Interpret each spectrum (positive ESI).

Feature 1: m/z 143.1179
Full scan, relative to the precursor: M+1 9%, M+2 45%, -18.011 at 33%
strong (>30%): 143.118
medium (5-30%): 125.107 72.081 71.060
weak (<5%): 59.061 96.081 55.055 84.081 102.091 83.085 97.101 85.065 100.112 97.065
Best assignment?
Composition C7H15N2O+; not identified further. Retention time: 42.2 min.
Assigned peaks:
- 143.118 = C7H15N2O+ precursor
- 125.107 = C7H13N2+
- 102.091 = C5H12NO+
- 100.112 = C6H14N+
- 96.081 = C6H10N+
- 85.065 = C5H9O+
- 84.081 = C5H10N+
- 83.085 = C6H11+
- 72.081 = C4H10N+
- 71.060 = C3H7N2+
- 59.061 = C2H7N2+
- 55.055 = C4H7+

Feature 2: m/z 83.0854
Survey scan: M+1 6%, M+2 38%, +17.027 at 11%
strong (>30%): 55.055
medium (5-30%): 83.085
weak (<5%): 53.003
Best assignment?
Composition C6H11+; not identified further. Retention time: 42.2 min.
Assigned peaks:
- 83.085 = C6H11+ precursor
- 55.055 = C4H7+

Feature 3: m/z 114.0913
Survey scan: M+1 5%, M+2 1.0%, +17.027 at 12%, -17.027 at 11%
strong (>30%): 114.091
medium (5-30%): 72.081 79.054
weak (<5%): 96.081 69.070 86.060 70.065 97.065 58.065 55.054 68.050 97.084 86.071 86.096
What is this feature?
Composition C6H12NO+; not identified further. Retention time: 42.2 min.
Assigned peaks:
- 114.091 = C6H12NO+ precursor
- 97.065 = C6H9O+
- 96.081 = C6H10N+
- 86.096 = C5H12N+
- 86.060 = C4H8NO+
- 79.054 = C6H7+
- 72.081 = C4H10N+
- 70.065 = C4H8N+
- 69.070 = C5H9+
- 68.050 = C4H6N+
- 58.065 = C3H8N+
- 55.054 = C4H7+

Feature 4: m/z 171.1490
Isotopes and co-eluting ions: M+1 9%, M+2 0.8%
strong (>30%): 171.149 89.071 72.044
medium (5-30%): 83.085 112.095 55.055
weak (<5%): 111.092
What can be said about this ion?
Ion C9H19N2O+, likely [M+H]+ of C9H18N2O; structure open. Retention time: 42.3 min.
Candidates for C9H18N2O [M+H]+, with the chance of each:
- 28% 3-Cyclohexyl-1,1-dimethylurea, CN(C)C(=O)NC1CCCCC1
- 72% something else
Assigned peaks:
- 171.149 = C9H19N2O+ precursor
- 89.071 = C3H9N2O+
- 83.085 = C6H11+
- 72.044 = C3H6NO+
- 55.055 = C4H7+

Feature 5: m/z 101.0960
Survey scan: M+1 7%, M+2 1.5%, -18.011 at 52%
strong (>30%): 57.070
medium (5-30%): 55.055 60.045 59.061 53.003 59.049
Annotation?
Ion C6H13O+, likely [M+H]+ of C6H12O; structure open. Retention time: 42.3 min.
Candidates, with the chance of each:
- 16% n-Butyl vinyl ether, C=COCCCC as [M+H]+
- 4% 2-Butoxyethanol, CCCCOCCO as [M+H-H2O]+
- 4% 1-ethenoxy-2-methylpropane, C=COCC(C)C as [M+H]+
- 3% 3-methylpentanal, CCC(C)CC=O as [M+H]+
- 3% 3,3-Dimethylbutyraldehyde, CC(C)(C)CC=O as [M+H]+
- 70% something else
Assigned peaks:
- 59.049 = C3H7O+
- 57.070 = C4H9+
- 55.055 = C4H7+

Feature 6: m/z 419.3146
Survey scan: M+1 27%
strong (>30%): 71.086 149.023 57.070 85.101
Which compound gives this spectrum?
The ion is best explained as C26H43O4+. Retention time: 42.3 min.
Assigned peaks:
- 149.023 = C8H5O3+
- 85.101 = C6H13+
- 71.086 = C5H11+
- 57.070 = C4H9+

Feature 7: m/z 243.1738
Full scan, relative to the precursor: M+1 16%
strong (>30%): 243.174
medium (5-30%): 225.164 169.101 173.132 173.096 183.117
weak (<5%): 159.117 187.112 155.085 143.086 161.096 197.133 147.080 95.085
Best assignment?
Composition C17H23O+; not identified further. Retention time: 42.3 min.
Candidates, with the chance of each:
- 8% falcarindiol, C=CC(O)C#CC#CC(O)C=CCCCCCCC as [M+H-H2O]+
- 5% 1,1,4a,6-tetramethyl-2,3,4,9a-tetrahydrofluoren-9-one, Cc1ccc2c(c1)C1(C)CCCC(C)(C)C1C2=O as [M+H]+
- 87% something else
Assigned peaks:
- 243.174 = C17H23O+ precursor
- 225.164 = C17H21+
- 197.133 = C15H17+
- 187.112 = C13H15O+
- 183.117 = C14H15+
- 173.132 = C13H17+
- 173.096 = C12H13O+
- 169.101 = C13H13+
- 161.096 = C11H13O+
- 159.117 = C12H15+
- 155.085 = C12H11+
- 147.080 = C10H11O+
- 143.086 = C11H11+
- 95.085 = C7H11+

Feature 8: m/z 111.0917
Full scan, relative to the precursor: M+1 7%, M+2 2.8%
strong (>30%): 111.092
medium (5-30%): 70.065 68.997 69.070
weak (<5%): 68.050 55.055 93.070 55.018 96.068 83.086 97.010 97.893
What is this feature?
Composition C6H11N2+; not identified further. Retention time: 42.3 min.
Assigned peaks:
- 111.092 = C6H11N2+ precursor
- 70.065 = C4H8N+
- 69.070 = C5H9+
- 68.050 = C4H6N+
- 55.055 = C4H7+

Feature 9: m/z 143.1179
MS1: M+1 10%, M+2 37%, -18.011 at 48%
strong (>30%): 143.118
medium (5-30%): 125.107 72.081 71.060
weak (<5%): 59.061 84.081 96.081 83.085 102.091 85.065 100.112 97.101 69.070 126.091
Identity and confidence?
Composition C7H15N2O+; not identified further. Retention time: 42.3 min.
Assigned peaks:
- 143.118 = C7H15N2O+ precursor
- 125.107 = C7H13N2+
- 102.091 = C5H12NO+
- 100.112 = C6H14N+
- 96.081 = C6H10N+
- 85.065 = C5H9O+
- 84.081 = C5H10N+
- 83.085 = C6H11+
- 72.081 = C4H10N+
- 71.060 = C3H7N2+
- 59.061 = C2H7N2+

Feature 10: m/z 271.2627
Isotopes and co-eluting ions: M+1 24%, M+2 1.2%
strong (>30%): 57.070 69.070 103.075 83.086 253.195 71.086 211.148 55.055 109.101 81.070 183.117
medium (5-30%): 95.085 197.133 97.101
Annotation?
Ion C17H35O2+, likely [M+H]+ of C17H34O2; structure open. Retention time: 42.3 min.
Assigned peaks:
- 109.101 = C8H13+
- 103.075 = C5H11O2+
- 97.101 = C7H13+
- 95.085 = C7H11+
- 83.086 = C6H11+
- 81.070 = C6H9+
- 71.086 = C5H11+
- 69.070 = C5H9+
- 57.070 = C4H9+
- 55.055 = C4H7+

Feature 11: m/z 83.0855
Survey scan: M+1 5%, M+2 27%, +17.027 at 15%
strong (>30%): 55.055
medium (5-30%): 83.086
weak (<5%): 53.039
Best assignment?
Composition C6H11+; not identified further. Retention time: 42.4 min.
Assigned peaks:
- 83.086 = C6H11+ precursor
- 55.055 = C4H7+

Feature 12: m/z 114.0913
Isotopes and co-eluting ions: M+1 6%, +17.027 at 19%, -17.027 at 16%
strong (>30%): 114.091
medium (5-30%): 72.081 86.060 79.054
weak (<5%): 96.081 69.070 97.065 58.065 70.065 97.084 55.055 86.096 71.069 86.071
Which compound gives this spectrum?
Composition C6H12NO+; not identified further. Retention time: 42.4 min.
Assigned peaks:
- 114.091 = C6H12NO+ precursor
- 97.065 = C6H9O+
- 96.081 = C6H10N+
- 86.096 = C5H12N+
- 86.060 = C4H8NO+
- 79.054 = C6H7+
- 72.081 = C4H10N+
- 70.065 = C4H8N+
- 69.070 = C5H9+
- 58.065 = C3H8N+
- 55.055 = C4H7+

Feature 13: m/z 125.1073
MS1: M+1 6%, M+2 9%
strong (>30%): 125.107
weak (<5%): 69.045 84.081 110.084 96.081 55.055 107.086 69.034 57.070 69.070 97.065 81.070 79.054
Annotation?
Composition C7H13N2+; not identified further. Retention time: 42.4 min.
Assigned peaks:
- 125.107 = C7H13N2+ precursor
- 96.081 = C6H10N+
- 84.081 = C5H10N+
- 81.070 = C6H9+
- 79.054 = C6H7+
- 69.070 = C5H9+
- 69.045 = C3H5N2+
- 57.070 = C4H9+
- 55.055 = C4H7+

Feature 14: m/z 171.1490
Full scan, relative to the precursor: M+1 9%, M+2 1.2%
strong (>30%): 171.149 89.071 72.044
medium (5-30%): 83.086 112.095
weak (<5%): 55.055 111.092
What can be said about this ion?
Ion C9H19N2O+, likely [M+H]+ of C9H18N2O; structure open. Retention time: 42.4 min.
Candidates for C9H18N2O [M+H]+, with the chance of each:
- 28% 3-Cyclohexyl-1,1-dimethylurea, CN(C)C(=O)NC1CCCCC1
- 72% something else
Assigned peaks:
- 171.149 = C9H19N2O+ precursor
- 111.092 = C6H11N2+
- 89.071 = C3H9N2O+
- 83.086 = C6H11+
- 72.044 = C3H6NO+
- 55.055 = C4H7+

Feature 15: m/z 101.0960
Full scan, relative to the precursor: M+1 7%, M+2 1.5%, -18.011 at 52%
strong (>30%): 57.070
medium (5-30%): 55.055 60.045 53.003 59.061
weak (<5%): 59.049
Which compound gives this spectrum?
Ion C6H13O+, likely [M+H]+ of C6H12O; structure open. Retention time: 42.4 min.
Candidates, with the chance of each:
- 16% n-Butyl vinyl ether, C=COCCCC as [M+H]+
- 4% 2-Butoxyethanol, CCCCOCCO as [M+H-H2O]+
- 4% 1-ethenoxy-2-methylpropane, C=COCC(C)C as [M+H]+
- 3% 3-methylpentanal, CCC(C)CC=O as [M+H]+
- 3% 3,3-Dimethylbutyraldehyde, CC(C)(C)CC=O as [M+H]+
- 70% something else
Assigned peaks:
- 59.049 = C3H7O+
- 57.070 = C4H9+
- 55.055 = C4H7+

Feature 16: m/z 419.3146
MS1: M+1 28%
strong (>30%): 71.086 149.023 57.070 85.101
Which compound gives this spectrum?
Formula only (level 4): ion C26H43O4+; adduct uncertain. Retention time: 42.4 min.
Assigned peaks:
- 149.023 = C8H5O3+
- 85.101 = C6H13+
- 71.086 = C5H11+
- 57.070 = C4H9+

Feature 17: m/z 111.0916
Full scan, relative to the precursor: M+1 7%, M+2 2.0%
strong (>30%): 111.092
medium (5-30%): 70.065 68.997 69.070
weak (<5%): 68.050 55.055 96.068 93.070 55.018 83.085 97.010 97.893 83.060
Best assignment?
Composition C6H11N2+; not identified further. Retention time: 42.4 min.
Assigned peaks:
- 111.092 = C6H11N2+ precursor
- 70.065 = C4H8N+
- 69.070 = C5H9+
- 68.050 = C4H6N+
- 55.055 = C4H7+

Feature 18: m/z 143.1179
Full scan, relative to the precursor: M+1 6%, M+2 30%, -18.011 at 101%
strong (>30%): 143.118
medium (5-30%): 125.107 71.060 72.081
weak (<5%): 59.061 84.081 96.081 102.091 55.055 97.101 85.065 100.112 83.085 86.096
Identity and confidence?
Composition C7H15N2O+; not identified further. Retention time: 42.4 min.
Assigned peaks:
- 143.118 = C7H15N2O+ precursor
- 125.107 = C7H13N2+
- 102.091 = C5H12NO+
- 100.112 = C6H14N+
- 96.081 = C6H10N+
- 86.096 = C5H12N+
- 85.065 = C5H9O+
- 84.081 = C5H10N+
- 83.085 = C6H11+
- 72.081 = C4H10N+
- 71.060 = C3H7N2+
- 59.061 = C2H7N2+
- 55.055 = C4H7+

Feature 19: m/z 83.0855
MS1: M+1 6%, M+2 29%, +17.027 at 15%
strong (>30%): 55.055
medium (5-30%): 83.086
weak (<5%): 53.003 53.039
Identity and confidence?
Composition C6H11+; not identified further. Retention time: 42.5 min.
Assigned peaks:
- 83.086 = C6H11+ precursor
- 55.055 = C4H7+

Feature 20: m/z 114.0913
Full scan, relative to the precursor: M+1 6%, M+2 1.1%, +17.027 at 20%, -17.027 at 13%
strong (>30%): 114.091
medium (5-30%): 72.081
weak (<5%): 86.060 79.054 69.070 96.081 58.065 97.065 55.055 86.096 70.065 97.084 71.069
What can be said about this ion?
Composition C6H12NO+; not identified further. Retention time: 42.5 min.
Assigned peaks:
- 114.091 = C6H12NO+ precursor
- 97.065 = C6H9O+
- 96.081 = C6H10N+
- 86.096 = C5H12N+
- 86.060 = C4H8NO+
- 79.054 = C6H7+
- 72.081 = C4H10N+
- 70.065 = C4H8N+
- 69.070 = C5H9+
- 58.065 = C3H8N+
- 55.055 = C4H7+

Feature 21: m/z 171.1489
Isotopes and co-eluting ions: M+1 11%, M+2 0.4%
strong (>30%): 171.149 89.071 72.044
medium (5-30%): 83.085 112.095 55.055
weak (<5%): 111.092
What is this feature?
Ion C9H19N2O+, likely [M+H]+ of C9H18N2O; structure open. Retention time: 42.5 min.
Candidates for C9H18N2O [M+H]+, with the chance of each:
- 28% 3-Cyclohexyl-1,1-dimethylurea, CN(C)C(=O)NC1CCCCC1
- 72% something else
Assigned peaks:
- 171.149 = C9H19N2O+ precursor
- 111.092 = C6H11N2+
- 89.071 = C3H9N2O+
- 83.085 = C6H11+
- 72.044 = C3H6NO+
- 55.055 = C4H7+

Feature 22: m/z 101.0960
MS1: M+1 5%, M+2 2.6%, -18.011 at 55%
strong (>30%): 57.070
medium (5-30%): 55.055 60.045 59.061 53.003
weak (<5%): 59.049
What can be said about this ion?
Ion C6H13O+, likely [M+H]+ of C6H12O; structure open. Retention time: 42.5 min.
Candidates, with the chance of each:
- 16% n-Butyl vinyl ether, C=COCCCC as [M+H]+
- 4% 2-Butoxyethanol, CCCCOCCO as [M+H-H2O]+
- 4% 1-ethenoxy-2-methylpropane, C=COCC(C)C as [M+H]+
- 3% 3-methylpentanal, CCC(C)CC=O as [M+H]+
- 3% 3,3-Dimethylbutyraldehyde, CC(C)(C)CC=O as [M+H]+
- 70% something else
Assigned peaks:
- 59.049 = C3H7O+
- 57.070 = C4H9+
- 55.055 = C4H7+

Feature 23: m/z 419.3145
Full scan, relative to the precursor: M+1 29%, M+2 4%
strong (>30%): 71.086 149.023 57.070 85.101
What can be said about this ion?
Precursor ion composition C26H43O4+; no structure assigned. Retention time: 42.5 min.
Assigned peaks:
- 149.023 = C8H5O3+
- 85.101 = C6H13+
- 71.086 = C5H11+
- 57.070 = C4H9+

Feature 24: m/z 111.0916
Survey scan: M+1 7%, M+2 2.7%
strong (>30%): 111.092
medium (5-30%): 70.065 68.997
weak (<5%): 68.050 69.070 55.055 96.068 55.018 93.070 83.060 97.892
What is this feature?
Composition C6H11N2+; not identified further. Retention time: 42.6 min.
Assigned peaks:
- 111.092 = C6H11N2+ precursor
- 83.060 = C4H7N2+
- 70.065 = C4H8N+
- 69.070 = C5H9+
- 68.050 = C4H6N+
- 55.055 = C4H7+

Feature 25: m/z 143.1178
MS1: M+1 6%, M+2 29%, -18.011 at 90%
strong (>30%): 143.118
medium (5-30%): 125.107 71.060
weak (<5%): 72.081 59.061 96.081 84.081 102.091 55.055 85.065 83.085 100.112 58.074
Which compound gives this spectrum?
Composition C7H15N2O+; not identified further. Retention time: 42.6 min.
Assigned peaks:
- 143.118 = C7H15N2O+ precursor
- 125.107 = C7H13N2+
- 102.091 = C5H12NO+
- 100.112 = C6H14N+
- 96.081 = C6H10N+
- 85.065 = C5H9O+
- 84.081 = C5H10N+
- 83.085 = C6H11+
- 72.081 = C4H10N+
- 71.060 = C3H7N2+
- 59.061 = C2H7N2+
- 55.055 = C4H7+

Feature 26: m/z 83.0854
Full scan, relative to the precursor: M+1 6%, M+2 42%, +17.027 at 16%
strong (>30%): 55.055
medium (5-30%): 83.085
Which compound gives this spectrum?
Composition C6H11+; not identified further. Retention time: 42.6 min.
Assigned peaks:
- 83.085 = C6H11+ precursor
- 55.055 = C4H7+

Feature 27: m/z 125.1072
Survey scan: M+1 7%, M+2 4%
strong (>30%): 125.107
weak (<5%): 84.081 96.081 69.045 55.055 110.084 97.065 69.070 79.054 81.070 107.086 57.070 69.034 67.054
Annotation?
Composition C7H13N2+; not identified further. Retention time: 42.6 min.
Assigned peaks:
- 125.107 = C7H13N2+ precursor
- 96.081 = C6H10N+
- 84.081 = C5H10N+
- 81.070 = C6H9+
- 79.054 = C6H7+
- 69.070 = C5H9+
- 69.045 = C3H5N2+
- 67.054 = C5H7+
- 57.070 = C4H9+
- 55.055 = C4H7+

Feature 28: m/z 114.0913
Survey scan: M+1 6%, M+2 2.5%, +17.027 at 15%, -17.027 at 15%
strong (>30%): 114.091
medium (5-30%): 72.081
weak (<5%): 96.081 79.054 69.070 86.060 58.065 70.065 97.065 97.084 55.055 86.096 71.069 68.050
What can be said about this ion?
Composition C6H12NO+; not identified further. Retention time: 42.6 min.
Assigned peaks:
- 114.091 = C6H12NO+ precursor
- 97.065 = C6H9O+
- 96.081 = C6H10N+
- 86.096 = C5H12N+
- 86.060 = C4H8NO+
- 79.054 = C6H7+
- 72.081 = C4H10N+
- 70.065 = C4H8N+
- 69.070 = C5H9+
- 58.065 = C3H8N+
- 55.055 = C4H7+

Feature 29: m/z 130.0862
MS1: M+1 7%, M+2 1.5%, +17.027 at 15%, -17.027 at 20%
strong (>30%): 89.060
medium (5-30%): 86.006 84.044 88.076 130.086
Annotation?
Composition C6H12NO2+; not identified further. Retention time: 42.6 min.
Assigned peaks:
- 130.086 = C6H12NO2+ precursor
- 89.060 = C4H9O2+
- 88.076 = C4H10NO+
- 84.044 = C4H6NO+

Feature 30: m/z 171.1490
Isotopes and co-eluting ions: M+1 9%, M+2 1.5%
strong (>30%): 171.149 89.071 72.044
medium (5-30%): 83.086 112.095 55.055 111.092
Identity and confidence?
Ion C9H19N2O+, likely [M+H]+ of C9H18N2O; structure open. Retention time: 42.6 min.
Candidates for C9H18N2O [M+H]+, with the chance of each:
- 28% 3-Cyclohexyl-1,1-dimethylurea, CN(C)C(=O)NC1CCCCC1
- 72% something else
Assigned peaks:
- 171.149 = C9H19N2O+ precursor
- 111.092 = C6H11N2+
- 89.071 = C3H9N2O+
- 83.086 = C6H11+
- 72.044 = C3H6NO+
- 55.055 = C4H7+

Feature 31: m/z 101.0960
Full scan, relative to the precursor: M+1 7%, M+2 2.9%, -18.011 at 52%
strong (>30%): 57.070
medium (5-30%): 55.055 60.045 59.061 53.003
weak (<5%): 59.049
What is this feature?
Ion C6H13O+, likely [M+H]+ of C6H12O; structure open. Retention time: 42.6 min.
Candidates, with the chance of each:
- 16% n-Butyl vinyl ether, C=COCCCC as [M+H]+
- 4% 2-Butoxyethanol, CCCCOCCO as [M+H-H2O]+
- 4% 1-ethenoxy-2-methylpropane, C=COCC(C)C as [M+H]+
- 3% 3-methylpentanal, CCC(C)CC=O as [M+H]+
- 3% 3,3-Dimethylbutyraldehyde, CC(C)(C)CC=O as [M+H]+
- 70% something else
Assigned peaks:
- 59.049 = C3H7O+
- 57.070 = C4H9+
- 55.055 = C4H7+

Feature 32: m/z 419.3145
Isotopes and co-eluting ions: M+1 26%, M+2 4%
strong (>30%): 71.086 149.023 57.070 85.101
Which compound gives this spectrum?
Level 4: C26H43O4+. Retention time: 42.7 min.
Assigned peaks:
- 149.023 = C8H5O3+
- 85.101 = C6H13+
- 71.086 = C5H11+
- 57.070 = C4H9+

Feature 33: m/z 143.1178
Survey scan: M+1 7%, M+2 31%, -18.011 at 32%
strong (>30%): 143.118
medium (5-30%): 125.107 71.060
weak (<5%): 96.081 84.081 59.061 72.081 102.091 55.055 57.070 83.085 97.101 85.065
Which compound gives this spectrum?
Composition C7H15N2O+; not identified further. Retention time: 42.7 min.
Assigned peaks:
- 143.118 = C7H15N2O+ precursor
- 125.107 = C7H13N2+
- 102.091 = C5H12NO+
- 96.081 = C6H10N+
- 85.065 = C5H9O+
- 84.081 = C5H10N+
- 83.085 = C6H11+
- 72.081 = C4H10N+
- 71.060 = C3H7N2+
- 59.061 = C2H7N2+
- 57.070 = C4H9+
- 55.055 = C4H7+

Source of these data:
Source: Mus musculus
Mass spectrometer: Thermo Exactive Plus Orbitrap
Treatment: LPS
Time: 9 h
Material: bone marrow-derived macrophages
Genotype: wild type
Method: HILIC, positive mode
This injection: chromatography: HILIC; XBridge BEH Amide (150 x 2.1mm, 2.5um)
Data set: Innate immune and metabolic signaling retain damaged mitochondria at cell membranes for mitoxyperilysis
